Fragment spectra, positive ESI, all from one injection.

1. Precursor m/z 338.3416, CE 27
338.3392 100 C22H44NO+ precursor
97.1007 85 C7H13+
83.0851 70 C6H11+
303.3024 59 C22H39+
95.0850 57 C7H11+
135.1159 47 C10H15+
321.3128 47 C22H41O+
111.1162 45 C8H15+
121.1005 44 C9H13+
114.0907 41 C6H12NO+
149.1314 40 C11H17+
109.1007 40 C8H13+
81.0695 40 C6H9+
100.0751 28 C5H10NO+
163.1470 27 C12H19+
128.1062 26 C7H14NO+
123.1159 26 C9H15+
111.0799 26 C7H11O+
The ion is C22H44NO+. Class: Fatty Acyls. tR 385 s.

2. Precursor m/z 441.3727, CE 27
95.0851 100 C7H11+
121.1004 89 C9H13+
149.1316 84 C11H17+
109.1007 82 C8H13+
135.1158 77 C10H15+
107.0851 69 C8H11+
123.1160 64 C9H15+
81.0695 63 C6H9+
441.3698 55 C30H49O2+ precursor
175.1468 54 C13H19+
147.1158 50 C11H15+
93.0692 47 C7H9+
163.1467 44 C12H19+
119.0846 38 C9H11+
201.1618 36 C15H21+
173.1311 34 C13H17+
187.1469 32 C14H19+
133.1003 31 C10H13+
The ion is C30H49O2+. Class: Prenol lipids. tR 385 s.
Ranked candidates for C30H48O2 [M+H]+: allobetulone, CC1(C)CCC23CCC4(C)C(CCC5C6(C)CCC(=O)C(C)(C)C6CCC54C)C2C1OC3 (8%); Betulinaldehyde, C=C(C)C1CCC2(C=O)CCC3(C)C(CCC4C5(C)CCC(O)C(C)(C)C5CCC43C)C12 (4%); CC1(C)CCC23CCC4(C)C(CCC5C6(C)C(=O)CCC(C)(C)C6CCC54C)C2C1OC3 (4%); C=C(C=O)C1CCC2(C)CCC3(C)C(CCC4C5(C)CCC(O)C(C)(C)C5CCC43C)C12 (3%); other (81%)

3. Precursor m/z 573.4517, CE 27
459.3435 100 C29H47O4+
573.4485 93 C36H61O5+ precursor
555.4391 79 C36H59O4+
277.2141 56 C18H29O2+
139.1106 42 C9H15O+
417.3334 36 C27H45O3+
387.3230 35 C26H43O2+
399.3241 34 C27H43O2+
133.1001 33 C10H13+
95.0849 29 C7H11+
291.2299 29 C19H31O2+
457.3631 28 C30H49O3+
97.1005 26 C7H13+
439.3557 23 C30H47O2+
109.1006 22 C8H13+
279.2291 19 C18H31O2+
89.0594 18
119.0845 17 C9H11+
Tentative composition C36H61O5+. tR 381 s.

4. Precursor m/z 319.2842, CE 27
103.0747 100 C5H11O2+
85.1008 73 C6H13+
83.0849 24 C6H11+
97.1005 19 C7H13+
89.0591 12
149.0949 9
139.1473 8 C10H19+
121.9508 7
Likely formula C18H38O4 ([M+H]+, ion C18H39O4+). Class: Organooxygen compounds. tR 385 s.
Ranked candidates for C18H38O4 [M+H]+: 1-[2-[2-(2-methoxyethoxy)ethoxy]ethoxy]undecane, CCCCCCCCCCCOCCOCCOCCOC (11%); other (89%)

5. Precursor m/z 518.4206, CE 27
95.0851 100 C7H11+
109.1005 96 C8H13+
121.1004 82 C9H13+
107.0850 81 C8H11+
149.1315 70 C11H17+
135.1160 69 C10H15+
147.1160 65 C11H15+
81.0695 63 C6H9+
161.1316 61 C12H17+
93.0694 55 C7H9+
133.1004 55 C10H13+
175.1470 54 C13H19+
173.1314 49 C13H17+
123.1161 48 C9H15+
159.1157 47 C12H15+
105.0693 39 C8H9+
163.1470 39 C12H19+
119.0847 38 C9H11+
Likely formula C32H52O4 ([M+NH4]+, ion C32H56NO4+). Class: Prenol lipids. tR 380 s.

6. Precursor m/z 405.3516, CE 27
405.3489 100 C30H45+ precursor
95.0850 22 C7H11+
109.1005 16 C8H13+
121.1002 14 C9H13+
135.1158 14 C10H15+
149.1313 13 C11H17+
173.1310 13 C13H17+
123.1159 12 C9H15+
213.1626 12 C16H21+
161.1312 12 C12H17+
107.0846 12 C8H11+
159.1156 11 C12H15+
133.1003 11 C10H13+
119.0846 10 C9H11+
163.1471 9 C12H19+
199.1466 9 C15H19+
145.1003 9 C11H13+
215.1778 9 C16H23+
Tentative composition C30H45+. tR 379 s.

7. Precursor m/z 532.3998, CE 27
358.3051 100
147.1158 94 C11H15+
95.0848 84 C7H11+
121.1001 83 C9H13+
159.1157 70 C12H15+
81.0692 66 C6H9+
135.1157 64 C10H15+
123.1158 59 C9H15+
109.1005 57 C8H13+
161.1310 47 C12H17+
119.0846 46 C9H11+
175.1463 43 C13H19+
149.1314 41 C11H17+
201.1624 40 C15H21+
107.0848 34 C8H11+
163.1473 33 C12H19+
105.0692 33 C8H9+
325.9248 29
The ion is C32H54NO5+. tR 382 s.

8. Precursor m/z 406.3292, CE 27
360.3211 100 C22H43NNaO+
406.3262 61 C23H45NNaO3+ precursor
283.2611 18 C18H35O2+
266.1711 3
297.2769 1
248.1605 1
The ion is C23H45NNaO3+. tR 379 s.
Ranked candidates for C23H45NO3 [M+Na]+: Serinolamide A, CCCCCCCCCCCCCC=CCCC(=O)N(C)C(CO)COC (30%); other (70%)

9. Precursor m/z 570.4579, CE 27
133.0851 100 C6H13O3+
89.0592 84 C4H9O2+
371.2244 34 C16H35O9+
177.1107 32 C8H17O4+
221.1372 5 C10H21O5+
439.8655 4
407.1481 4
411.2348 4
79.0852 3
209.8205 3
123.9027 3
Likely formula C29H60O9 ([M+NH4]+, ion C29H64NO9+). Class: Organooxygen compounds. tR 387 s.
Ranked candidates for C29H60O9 [M+NH4]+: CCCCCCCCCCCC(C)OCCOCCOCCOCCOCCOCCOCCOCCO (26%); CCCCCCCCCCCCCOCCOCCOCCOCCOCCOCCOCCOCCO (14%); CCCCCCCCCCC(CC)OCCOCCOCCOCCOCCOCCOCCOCCO (in silico) (4%); CCCCCCC(CCCCCC)OCCOCCOCCOCCOCCOCCOCCOCCO (in silico) (3%); other (53%)

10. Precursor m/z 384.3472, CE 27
338.3392 100 C22H44NO+
321.3129 42 C22H41O+
303.3022 33 C22H39+
97.1007 23 C7H13+
83.0851 16 C6H11+
135.1159 15 C10H15+
109.1005 15 C8H13+
111.1161 15 C8H15+
95.0849 15 C7H11+
149.1316 14 C11H17+
81.0695 11 C6H9+
123.1159 11 C9H15+
114.0907 10 C6H12NO+
121.1003 10 C9H13+
128.1061 10 C7H14NO+
125.0953 8 C8H13O+
111.0794 7 C7H11O+
163.1467 7 C12H19+
Likely formula C23H45NO3 ([M+H]+, ion C23H46NO3+). tR 386 s.
Ranked candidates for C23H45NO3 [M+H]+: 23-amino-23-oxotricosanoic acid, NC(=O)CCCCCCCCCCCCCCCCCCCCCC(=O)O (14%); other (86%)

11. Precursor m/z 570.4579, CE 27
133.0850 100 C6H13O3+
89.0592 73 C4H9O2+
371.2249 37 C16H35O9+
177.1109 30 C8H17O4+
221.1366 9 C10H21O5+
327.1985 5 C14H31O8+
87.0435 4 C4H7O2+
283.1727 4
131.0695 3
260.7070 3
239.1477 3
189.1180 3
154.1576 3
189.8764 3
142.8898 3
84.9783 3
Likely formula C29H60O9 ([M+NH4]+, ion C29H64NO9+). tR 380 s.
Ranked candidates for C29H60O9 [M+NH4]+: CCCCCCCCCCCC(C)OCCOCCOCCOCCOCCOCCOCCOCCO (26%); CCCCCCCCCCCCCOCCOCCOCCOCCOCCOCCOCCOCCO (14%); CCCCCCCCCCC(CC)OCCOCCOCCOCCOCCOCCOCCOCCO (in silico) (4%); CCCCCCC(CCCCCC)OCCOCCOCCOCCOCCOCCOCCOCCO (in silico) (3%); other (53%)

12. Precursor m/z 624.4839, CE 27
277.2141 100 C18H29O2+
161.1314 22 C12H17+
151.1107 20 C10H15O+
295.2243 16 C18H31O3+
135.1158 16 C10H15+
125.0953 16 C8H13O+
195.1368 15 C12H19O2+
259.2036 15 C18H27O+
93.0694 14 C7H9+
189.1107 14 C9H17O4+
149.1316 14 C11H17+
81.0694 13 C6H9+
95.0850 12 C7H11+
97.1006 12 C7H13+
133.1001 11 C10H13+
109.1008 11 C8H13+
163.1109 11 C11H15O+
107.0849 10 C8H11+
Tentative composition C36H66NO7+. tR 383 s.

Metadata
Source: Helicoverpa armigera
Instrument: Thermo Fusion Tribrid Orbitrap
Method: positive mode
Treatment: artificial diet (control)
Material: whole larvae
Time: early response (0.5-6 h)
Medium: artificial diet
Sample: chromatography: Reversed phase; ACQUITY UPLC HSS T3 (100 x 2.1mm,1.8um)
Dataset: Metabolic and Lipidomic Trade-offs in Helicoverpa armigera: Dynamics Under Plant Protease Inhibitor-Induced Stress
